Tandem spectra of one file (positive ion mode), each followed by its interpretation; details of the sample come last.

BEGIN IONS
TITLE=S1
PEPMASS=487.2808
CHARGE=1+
81.0700 21 C6H9+
95.0856 20 C7H11+
98.9839 37 H4O4P+
119.0857 21 C9H11+
121.1010 18 C9H13+
127.0153 74 C2H8O4P+
131.0857 21 C10H11+
133.1007 27 C10H13+
135.1165 17 C10H15+
147.1168 19 C11H15+
155.0103 32 C3H8O5P+
175.1479 20 C13H19+
183.0413 44 C5H12O5P+
185.1316 19 C14H17+
189.1638 37 C14H21+
199.1478 19 C15H19+
201.0515 39 C5H14O6P+
203.1791 45 C15H23+
243.2095 20 C18H27+
269.2257 100 C20H29+
287.2362 83 C20H31O+
361.2737 65 C23H37O3+
END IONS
Likely formula C25H43O7P ([M+H]+, ion C25H44O7P+). Class: Glycerophospholipids. Eluted at 407 s.
Candidates for C25H43O7P [M+H]+, with the chance of each: CCCCCC=CCC=CCC=CCC=CCCCC(=O)OCC(O)COP(=O)(O)OCC (in silico): 0.17; CCCCCC=CCC=CCC=CCC=CCCCC(=O)OC(CO)COP(=O)(O)OCC (in silico): 0.04; something else: 0.79

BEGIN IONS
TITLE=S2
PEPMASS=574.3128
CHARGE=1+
55.0548 4
57.0340 3
67.0545 25 C5H7+
69.0702 8 C5H9+
79.0544 12 C6H7+
81.0699 26 C6H9+
83.0857 3
88.0394 10 C3H6NO2+
91.0542 13 C7H7+
93.0701 14 C7H9+
95.0855 22 C7H11+
105.0699 9 C8H9+
107.0856 16 C8H11+
109.1010 8 C8H13+
119.0855 11 C9H11+
121.1011 13 C9H13+
131.0851 3
133.1011 7 C10H13+
135.1169 5 C10H15+
173.0206 3
389.3046 100 C25H41O3+
390.3089 13
END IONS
Composition C28H49NO9P+; not identified further. Class: Glycerophospholipids. Eluted at 378 s.

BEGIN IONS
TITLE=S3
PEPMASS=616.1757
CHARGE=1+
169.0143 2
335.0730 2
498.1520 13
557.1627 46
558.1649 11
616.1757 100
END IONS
Unknown. Eluted at 353 s.

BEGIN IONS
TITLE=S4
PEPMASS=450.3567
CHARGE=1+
55.0546 6 C4H7+
60.0812 23 C3H10N+
67.0545 17 C5H7+
69.0701 6 C5H9+
81.0700 23 C6H9+
83.0855 4 C6H11+
85.0284 100 C4H5O2+
95.0854 24 C7H11+
97.1012 4
109.1011 10 C8H13+
123.1167 4 C9H15+
144.1017 5 C7H14NO2+
450.3573 73 C27H48NO4+ precursor
END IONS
[M+H]+ of CAR 20:3, C27H47NO4 (rule-based lipid annotation). Eluted at 405 s.

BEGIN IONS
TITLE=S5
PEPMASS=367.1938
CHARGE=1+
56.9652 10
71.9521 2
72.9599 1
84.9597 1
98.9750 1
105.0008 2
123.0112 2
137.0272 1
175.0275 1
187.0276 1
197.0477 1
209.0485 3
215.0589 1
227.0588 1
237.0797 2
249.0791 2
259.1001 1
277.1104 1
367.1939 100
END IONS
No annotation. Eluted at 465 s.

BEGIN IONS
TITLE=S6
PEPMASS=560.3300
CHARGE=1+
65.9837 4
83.9413 5
86.0966 23 C5H12N+
104.1069 81 C5H14NO+
104.9800 4
124.9998 5
184.0732 100
301.7505 5
END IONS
Composition C26H52NNaO8P+; not identified further. Class: Glycerophospholipids. Another ion of the same compound would help confirm this. Eluted at 311 s.

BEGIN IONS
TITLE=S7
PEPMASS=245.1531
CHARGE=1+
69.0702 5 C5H9+
81.0700 7 C6H9+
91.0543 8 C7H7+
93.0700 7 C7H9+
105.0700 6 C8H9+
111.0264 5
117.0696 46 C9H9+
119.0855 8 C9H11+
129.0698 7 C10H9+
131.0856 31 C10H11+
143.0854 18 C11H11+
145.1012 5 C11H13+
157.1013 6 C12H13+ (loss of C4H8O2)
167.0851 5 C13H11+ (loss of C3H10O2)
171.1168 7 C13H15+ (loss of C3H6O2)
181.0998 8
183.1168 17 C14H15+ (loss of C2H6O2)
185.1321 48 C14H17+ (loss of C2H4O2)
199.1480 5 C15H19+ (loss of CH2O2)
209.1326 31 C16H17+ (loss of 2 H2O)
227.1423 21 C16H19O+ (loss of H2O)
245.1535 100 C16H21O2+ precursor
END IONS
Composition C16H21O2+; not identified further. Eluted at 465 s.

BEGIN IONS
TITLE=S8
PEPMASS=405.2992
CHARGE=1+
67.0545 21 C5H7+
81.0700 19 C6H9+
95.0856 19 C7H11+
107.0857 15 C8H11+
119.0854 21 C9H11+
121.1010 18 C9H13+
131.0857 26 C10H11+
133.1009 29 C10H13+
135.1166 17 C10H15+
145.1013 22 C11H13+
147.1162 9 C11H15+
149.1325 14 C11H17+
159.1167 19 C12H15+
161.1324 10 C12H17+
173.1330 17 C13H17+
175.1478 15 C13H19+
187.1475 16 C14H19+
201.1635 19 C15H21+
215.1789 18 C16H23+
295.2407 10 C22H31+
313.2518 56 C22H33O+ (loss of C3H8O3)
405.2989 100 C25H41O4+ precursor
END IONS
Composition C25H41O4+; not identified further. Eluted at 452 s.

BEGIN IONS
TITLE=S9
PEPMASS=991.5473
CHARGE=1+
57.0704 3
66.9846 3
71.0858 4
86.0968 5
87.8665 3
104.1067 4
176.9920 32 C3H7NaO5P+
181.2021 4
193.1004 3
195.0024 67 C3H9NaO6P+
313.2728 46 C19H37O3+
415.2238 5
507.2688 100
508.2769 5
END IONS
Composition C44H90NaO18P2+; not identified further. Class: Glycerophospholipids. Eluted at 384 s.

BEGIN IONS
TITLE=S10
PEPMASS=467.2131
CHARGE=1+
52.0646 5
68.9606 7
70.0654 9 C4H8N+
72.0809 100 C4H10N+
94.0959 7
119.0727 7
120.0804 63 C8H10N+
187.1069 8 C8H15N2O3+
205.1182 14 C8H17N2O4+
217.0971 14 C12H13N2O2+
235.1080 24 C12H15N2O3+
263.1019 35 C13H15N2O4+
402.2955 7
END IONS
Likely formula C21H30N4O8 ([M+H]+, ion C21H31N4O8+). Class: Polypeptides. Eluted at 136 s.
Candidates for C21H30N4O8 [M+H]+, with the chance of each: CC(C)C(NC(=O)C(CC(=O)O)NC(=O)C(N)Cc1ccccc1)C(=O)NC(CO)C(=O)O (in silico): 0.15; CC(C)C(NC(=O)C(Cc1ccccc1)NC(=O)C(N)CC(=O)O)C(=O)NC(CO)C(=O)O (in silico): 0.05; something else: 0.80

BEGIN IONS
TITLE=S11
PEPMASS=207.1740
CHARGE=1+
56.9652 4
71.0859 5 C5H11+
84.9598 35
93.0698 100 C7H9+
99.0801 4 C6H11O+
110.0555 5
119.0855 6 C9H11+ (loss of C5H12O)
125.9859 10
133.1011 5 C10H13+ (loss of C4H10O)
143.9966 6
149.0593 8
174.1132 5
184.9693 17
189.1631 20 C14H21+ (loss of H2O)
207.1739 46 C14H23O+ precursor
END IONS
Composition C14H23O+; not identified further. Eluted at 252 s.

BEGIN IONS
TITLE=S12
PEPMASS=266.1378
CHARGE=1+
60.0812 5 C3H10N+
85.0285 100 C4H5O2+
207.0650 25 C11H11O4+ (loss of C3H9N)
215.0739 4
266.1390 26 C14H20NO4+ precursor
END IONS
Composition C14H20NO4+; not identified further. Eluted at 127 s.

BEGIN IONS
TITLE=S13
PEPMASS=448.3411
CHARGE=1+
57.0339 6 C3H5O+
57.0703 7 C4H9+
60.0811 23 C3H10N+
67.0545 14 C5H7+
69.0702 8 C5H9+
71.0857 5 C5H11+
79.0543 7 C6H7+
81.0699 18 C6H9+
83.0855 5 C6H11+
85.0284 100 C4H5O2+
93.0698 12 C7H9+
95.0854 16 C7H11+
98.9841 7
107.0854 6 C8H11+
109.1012 8 C8H13+
119.0856 5 C9H11+
121.1010 8 C9H13+
136.9996 14
144.1018 8 C7H14NO2+
155.0102 17
313.2722 11 C19H37O3+
448.3414 70 C27H46NO4+ precursor
END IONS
Composition C27H46NO4+; not identified further. Eluted at 391 s.

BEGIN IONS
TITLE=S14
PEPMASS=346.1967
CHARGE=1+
70.0653 5 C4H8N+
72.0809 12 C4H10N+
84.0808 4 C5H10N+
86.0964 100 C5H12N+
110.0715 3
118.0860 4 C5H12NO2+
120.0801 4 C8H10N+
129.1022 4
165.1405 3
183.1127 4
187.1068 3
201.1230 14 C9H17N2O3+
229.1183 19 C10H17N2O4+
231.8724 3
233.1127 15 C9H17N2O5+
252.1741 3
END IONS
Likely formula C15H27N3O6 ([M+H]+, ion C15H28N3O6+). Eluted at 135 s.
Candidates for C15H27N3O6 [M+H]+, with the chance of each: Ile-Asp-Val, CCC(C)C(N)C(=O)NC(CC(=O)O)C(=O)NC(C(=O)O)C(C)C: 0.48; Leu-Asp-Val, CC(C)CC(N)C(=O)NC(CC(=O)O)C(=O)NC(C(=O)O)C(C)C: 0.17; something else: 0.35

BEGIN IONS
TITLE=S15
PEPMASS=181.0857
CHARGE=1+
91.0541 3
93.0698 4 C7H9+ (loss of C3H4O3)
95.0491 11 C6H7O+ (loss of C4H6O2)
121.0647 100 C8H9O+ (loss of C2H4O2)
122.0680 3
135.0803 13 C9H11O+ (loss of CH2O2)
139.9887 3
140.0681 12
176.9809 16
181.0859 10 C10H13O3+ precursor
END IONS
Composition C10H13O3+; not identified further. Eluted at 235 s.

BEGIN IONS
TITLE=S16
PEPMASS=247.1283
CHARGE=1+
59.0498 4
70.0654 5
72.0810 100 C4H10N+
81.0579 3
84.0443 34 C4H6NO+
84.0809 4
84.9598 4
85.0285 16
86.0965 4 C5H12N+
98.9836 3
118.0860 64 C5H12NO2+
130.0497 15 C5H8NO3+
144.0471 7
156.1016 4 C8H14NO2+ (loss of C2H5NO3)
169.0607 4
184.0964 25 C9H14NO3+ (loss of CH5NO2)
208.8826 5
224.9278 4
226.8926 6
230.1024 14 C10H16NO5+ (loss of NH3)
242.2720 5
247.1286 16 C10H19N2O5+ precursor
END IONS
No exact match. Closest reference: gamma-Glutamylleucine, CC(C)CC(N=C(O)CCC(N)C(=O)O)C(=O)O ([M+H]+ 261.1445), shifted by -14.0157 (-CH2). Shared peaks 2, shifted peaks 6. Ion C10H19N2O5+, neutral C10H18N2O5. Suggests one CH2 fewer (demethylated form or lower homolog). The formula is firmer than the structure. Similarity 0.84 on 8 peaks. Eluted at 29 s.

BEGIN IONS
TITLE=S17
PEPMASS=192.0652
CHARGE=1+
84.9597 12
105.0694 2
133.0643 2
146.0598 100 C9H8NO+ (loss of CH2O2)
151.1426 2
192.0652 11 C10H10NO3+ precursor
END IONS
Likely formula C10H9NO3 ([M+H]+, ion C10H10NO3+). Eluted at 92 s.
Candidates for C10H9NO3 [M+H]+, with the chance of each: 5-hydroxyindole-3-acetic acid, O=C(O)Cc1c[nH]c2ccc(O)cc12: 0.29; something else: 0.71

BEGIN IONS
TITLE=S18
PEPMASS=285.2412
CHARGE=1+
53.0025 2 C3HO+
55.0546 2 C4H7+
57.0339 13 C3H5O+
57.0703 40 C4H9+
58.0741 2
66.0738 2
67.0546 5 C5H7+
69.0702 4 C5H9+
71.0857 32 C5H11+
81.0699 12 C6H9+
83.0853 3 C6H11+
85.1013 17 C6H13+
89.0596 2
95.0854 22 C7H11+
101.9403 2
109.1008 9 C8H13+
123.1162 3 C9H15+
199.0911 2
211.2056 3 C14H27O+ (loss of C3H6O2)
229.2149 3
285.2420 100 C17H33O3+ precursor
END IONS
Composition C17H33O3+; not identified further. Class: Glycerolipids. Eluted at 343 s.

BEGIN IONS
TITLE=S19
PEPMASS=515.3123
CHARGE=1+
81.0700 13 C6H9+
93.0698 13 C7H9+
95.0855 14 C7H11+
98.9840 63 H4O4P+
105.0698 14 C8H9+
107.0853 13 C8H11+
119.0854 16 C9H11+
121.1010 14 C9H13+
127.0153 100 C2H8O4P+
131.0851 16 C10H11+
135.1170 26 C10H15+
145.1010 27 C11H13+
155.0101 32 C3H8O5P+
183.0412 64 C5H12O5P+
185.1318 10 C14H17+
201.0515 41 C5H14O6P+
217.1956 29 C16H25+
297.2562 34 C22H33+
315.2656 52
371.2931 11 C25H39O2+
389.3050 61 C25H41O3+
497.3022 11 C27H46O6P+ (loss of H2O)
END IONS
C27H48O7P+ fits the precursor and fragments; [M+H]+ of C27H47O7P. Structure not assigned. Eluted at 449 s.

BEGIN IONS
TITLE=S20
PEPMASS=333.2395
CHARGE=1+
71.9704 3
91.0542 8 C7H7+
159.0101 4
215.2361 4 C14H31O+
333.2396 100 C19H34NaO3+ precursor
END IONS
Composition C19H34NaO3+; not identified further. Another ion of the same compound would help confirm this. Eluted at 437 s.

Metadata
Source: Mus musculus
MS platform: Q Exactive
Preparation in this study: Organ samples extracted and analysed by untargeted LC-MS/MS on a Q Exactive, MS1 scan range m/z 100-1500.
Sex: female
Material: lung
Data set: ABX 3D Mouse Plates 22-28
